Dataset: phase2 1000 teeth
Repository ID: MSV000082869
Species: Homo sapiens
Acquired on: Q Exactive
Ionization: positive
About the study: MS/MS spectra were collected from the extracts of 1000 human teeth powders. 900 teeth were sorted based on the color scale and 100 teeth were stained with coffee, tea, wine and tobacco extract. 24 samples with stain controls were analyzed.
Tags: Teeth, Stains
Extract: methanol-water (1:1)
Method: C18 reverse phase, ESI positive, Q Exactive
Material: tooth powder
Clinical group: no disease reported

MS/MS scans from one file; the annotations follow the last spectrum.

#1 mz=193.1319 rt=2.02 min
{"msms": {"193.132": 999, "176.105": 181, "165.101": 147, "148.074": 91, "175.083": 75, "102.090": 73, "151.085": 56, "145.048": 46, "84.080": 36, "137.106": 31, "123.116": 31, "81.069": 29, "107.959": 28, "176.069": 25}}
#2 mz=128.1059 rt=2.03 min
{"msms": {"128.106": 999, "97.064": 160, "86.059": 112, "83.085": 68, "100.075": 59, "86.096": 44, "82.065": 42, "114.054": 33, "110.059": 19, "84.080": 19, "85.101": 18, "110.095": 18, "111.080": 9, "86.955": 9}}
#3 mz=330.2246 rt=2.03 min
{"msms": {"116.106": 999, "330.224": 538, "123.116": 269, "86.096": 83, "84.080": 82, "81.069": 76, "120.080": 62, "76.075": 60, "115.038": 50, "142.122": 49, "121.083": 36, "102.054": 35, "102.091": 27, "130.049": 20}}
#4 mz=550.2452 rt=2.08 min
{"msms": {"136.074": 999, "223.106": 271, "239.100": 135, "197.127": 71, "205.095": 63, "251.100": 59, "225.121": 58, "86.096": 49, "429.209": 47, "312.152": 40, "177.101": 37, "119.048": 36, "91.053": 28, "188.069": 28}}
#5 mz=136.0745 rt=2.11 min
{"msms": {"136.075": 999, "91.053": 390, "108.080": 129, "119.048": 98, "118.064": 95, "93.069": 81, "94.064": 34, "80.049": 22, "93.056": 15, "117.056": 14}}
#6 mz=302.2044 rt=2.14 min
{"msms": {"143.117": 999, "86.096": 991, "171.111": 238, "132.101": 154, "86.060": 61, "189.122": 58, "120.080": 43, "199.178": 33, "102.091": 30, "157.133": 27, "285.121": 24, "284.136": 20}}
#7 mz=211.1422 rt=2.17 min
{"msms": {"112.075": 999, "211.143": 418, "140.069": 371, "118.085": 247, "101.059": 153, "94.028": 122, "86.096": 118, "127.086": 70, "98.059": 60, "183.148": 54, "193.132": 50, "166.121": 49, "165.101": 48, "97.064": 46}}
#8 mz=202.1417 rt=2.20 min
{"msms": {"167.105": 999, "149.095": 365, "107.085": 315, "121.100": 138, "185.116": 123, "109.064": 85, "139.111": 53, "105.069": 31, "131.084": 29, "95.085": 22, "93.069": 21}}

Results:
1 (193.1319): Ion formula C11H17N2O+; adduct and structure open.
Annotated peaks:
- 193.132 = C11H17N2O+ precursor
- 176.105 = C11H14NO+
- 165.101 = C9H13N2O+
- 151.085 = C8H11N2O+
- 148.074 = C9H10NO+
- 137.106 = C8H13N2+
- 123.116 = C9H15+
- 102.090 = C5H12NO+
- 84.080 = C5H10N+
- 81.069 = C6H9+
2 (128.1059): Ion formula C7H14NO+; adduct and structure open.
Annotated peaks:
- 128.106 = C7H14NO+ precursor
- 111.080 = C7H11O+
- 110.095 = C7H12N+
- 100.075 = C5H10NO+
- 97.064 = C6H9O+
- 86.096 = C5H12N+
- 86.059 = C4H8NO+
- 85.101 = C6H13+
- 84.080 = C5H10N+
- 83.085 = C6H11+
- 82.065 = C5H8N+
3 (330.2246): C17H32NO5+; most likely C17H31NO5 as [M+H]+. No structure assigned. Likely class: Fatty Acyls. Confidence 0.95.
Annotated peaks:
- 330.224 = C17H32NO5+ precursor
- 142.122 = C8H16NO+
- 123.116 = C9H15+
- 120.080 = C8H10N+
- 116.106 = C6H14NO+
- 115.038 = C5H7O3+
- 86.096 = C5H12N+
- 84.080 = C5H10N+
- 81.069 = C6H9+
- 76.075 = C3H10NO+
Candidates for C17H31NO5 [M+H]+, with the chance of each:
- COCCN1C(C)(C)CC(OC(=O)CCCC(=O)O)CC1(C)C (in silico): 9%
- COCCN1C(C)(C)CC(OC(=O)CCC(=O)OC)CC1(C)C (in silico): 6%
- not listed: 85%
4 (550.2452): C25H36N5O9+; most likely C25H35N5O9 as [M+H]+. No structure assigned. Likely class: Polypeptides.
Annotated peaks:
- 251.100 = C12H15N2O4+
- 239.100 = C11H15N2O4+
- 225.121 = C11H17N2O3+
- 223.106 = C11H15N2O3+
- 205.095 = C11H13N2O2+
- 197.127 = C10H17N2O2+
- 136.074 = C8H10NO+
- 86.096 = C5H12N+
Candidates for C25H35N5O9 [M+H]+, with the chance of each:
- CC(C)CC(NC(=O)C1CCC(=O)N1)C(=O)NC(CO)C(=O)NC(Cc1ccc(O)cc1)C(=O)NCC(=O)O (in silico): 12%
- CCC(C)C(NC(=O)C1CCC(=O)N1)C(=O)NC(CO)C(=O)NC(Cc1ccc(O)cc1)C(=O)NCC(=O)O (in silico): 4%
- not listed: 84%
5 (136.0745): Ion formula C8H10NO+; adduct and structure open. Confidence 1.00.
Annotated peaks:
- 136.075 = C8H10NO+ precursor
- 119.048 = C8H7O+
- 118.064 = C8H8N+
- 108.080 = C7H10N+
- 94.064 = C6H8N+
- 93.069 = C7H9+
- 91.053 = C7H7+
- 80.049 = C5H6N+
6 (302.2044): C14H28N3O4+; most likely C14H27N3O4 as [M+H]+. No structure assigned. Confidence 0.97.
Annotated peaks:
- 189.122 = C8H17N2O3+
- 171.111 = C8H15N2O2+
- 143.117 = C7H15N2O+
- 132.101 = C6H14NO2+
- 120.080 = C8H10N+
- 86.096 = C5H12N+
- 86.060 = C4H8NO+
Candidates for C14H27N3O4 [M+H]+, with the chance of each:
- CC(C)CC(N)C(=O)NCC(=O)NC(CC(C)C)C(=O)O: 13%
- Leu-Gly-Ile, CCC(C)C(NC(=O)CNC(=O)C(N)CC(C)C)C(=O)O: 8%
- Ile-Gly-Leu, CCC(C)C(N)C(=O)NCC(=O)NC(CC(C)C)C(=O)O: 7%
- Ile-Gly-Ile, CCC(C)C(N)C(=O)NCC(=O)NC(C(=O)O)C(C)CC: 5%
- not listed: 67%
7 (211.1422): C11H19N2O2+; most likely C11H18N2O2 as [M+H]+. No structure assigned.
Annotated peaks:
- 211.143 = C11H19N2O2+ precursor
- 193.132 = C11H17N2O+
- 183.148 = C10H19N2O+
- 166.121 = C10H16NO+
- 165.101 = C9H13N2O+
- 140.069 = C7H10NO2+
- 127.086 = C6H11N2O+
- 118.085 = C5H12NO2+
- 112.075 = C6H10NO+
- 101.059 = C5H9O2+
- 98.059 = C5H8NO+
- 97.064 = C6H9O+
- 94.028 = C5H4NO+
- 86.096 = C5H12N+
Candidates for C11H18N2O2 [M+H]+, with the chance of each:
- Cyclo(proline-leucine), CC(C)CC1NC(=O)C2CCCN2C1=O: 14%
- 3-methyl-N-(2-oxoazepan-3-yl)but-2-enamide, CC(C)=CC(=O)NC1CCCCNC1=O: 4%
- not listed: 82%
8 (202.1417): C10H20NO3+; most likely C10H16O3 as [M+NH4]+. No structure assigned. Likely class: Lactones. Confidence 0.99.
Annotated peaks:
- 185.116 = C10H17O3+
- 167.105 = C10H15O2+
- 149.095 = C10H13O+
- 139.111 = C9H15O+
- 121.100 = C9H13+
- 109.064 = C7H9O+
- 107.085 = C8H11+
Candidates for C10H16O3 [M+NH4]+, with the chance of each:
- CC(=O)CCCCC1CCC(=O)O1 (in silico): 17%
- CC(=O)CCC1CC(=O)OC1(C)C: 3%
- 6,6-dimethyl-5-(2-oxopropyl)oxan-2-one, CC(=O)CC1CCC(=O)OC1(C)C: 3%
- not listed: 77%
